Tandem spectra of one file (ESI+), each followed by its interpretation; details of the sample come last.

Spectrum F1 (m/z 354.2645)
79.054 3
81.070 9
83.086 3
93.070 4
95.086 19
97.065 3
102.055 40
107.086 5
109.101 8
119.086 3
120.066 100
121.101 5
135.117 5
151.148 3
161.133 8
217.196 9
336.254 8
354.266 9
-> Level 3: related to FA 18:1 amide of threonine, with -C2H6 (-30.0470 Da). So [M+H]+ of C20H35NO4. The link is tentative. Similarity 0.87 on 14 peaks. Observed at 281 s.
Peak formulas, by exact mass: 354.266 precursor; 336.254 C20H34NO3+ loss of H2O; 217.196 C16H25+ loss of C4H11NO4; 151.148 C11H19+; 135.117 C10H15+; 121.101 C9H13+; 120.066 C4H10NO3+; 119.086 C9H11+; 109.101 C8H13+; 107.086 C8H11+; 102.055 C4H8NO2+; 95.086 C7H11+; 93.070 C7H9+; 83.086 C6H11+; 81.070 C6H9+; 79.054 C6H7+

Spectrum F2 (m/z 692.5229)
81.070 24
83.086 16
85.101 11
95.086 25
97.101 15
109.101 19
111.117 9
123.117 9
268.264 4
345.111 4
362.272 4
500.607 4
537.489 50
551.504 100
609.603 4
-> PE 32:0, C37H74NO8P, [M+H]+; phosphatidylethanolamine by its class-specific fragments. Sum composition; the individual chains are not resolved. Observed at 280 s.
Peak formulas, by exact mass: 551.504 C35H67O4+ loss of C2H8NO4P; 537.489 C34H65O4+ loss of C3H10NO4P; 268.264 C17H34NO+; 123.117 C9H15+; 111.117 C8H15+; 109.101 C8H13+; 97.101 C7H13+; 95.086 C7H11+; 85.101 C6H13+; 83.086 C6H11+; 81.070 C6H9+

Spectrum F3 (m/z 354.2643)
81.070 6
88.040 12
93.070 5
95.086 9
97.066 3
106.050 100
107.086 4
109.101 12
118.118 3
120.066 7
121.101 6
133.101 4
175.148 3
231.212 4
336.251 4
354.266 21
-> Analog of FA 18:2 amide of serine; mass difference -14.0157, -CH2. Ion C20H36NO4+, neutral C20H35NO4. Suggests one CH2 fewer (demethylated form or lower homolog). The formula is firmer than the structure. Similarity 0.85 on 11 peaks. Observed at 261 s.
Peak formulas, by exact mass: 354.266 precursor; 231.212 C17H27+ loss of C3H9NO4; 175.148 C13H19+ loss of C7H17NO4; 133.101 C10H13+; 121.101 C9H13+; 109.101 C8H13+; 107.086 C8H11+; 106.050 C3H8NO3+; 97.066 C6H9O+; 95.086 C7H11+; 93.070 C7H9+; 88.040 C3H6NO2+; 81.070 C6H9+

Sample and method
Species: Bacillus subtilis
Acquired on: Q Exactive
Study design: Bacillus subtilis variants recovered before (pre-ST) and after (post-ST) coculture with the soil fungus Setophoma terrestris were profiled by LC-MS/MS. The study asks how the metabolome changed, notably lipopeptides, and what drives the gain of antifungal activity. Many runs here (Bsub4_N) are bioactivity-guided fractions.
Project: Bacillus-Fungus interaction IV
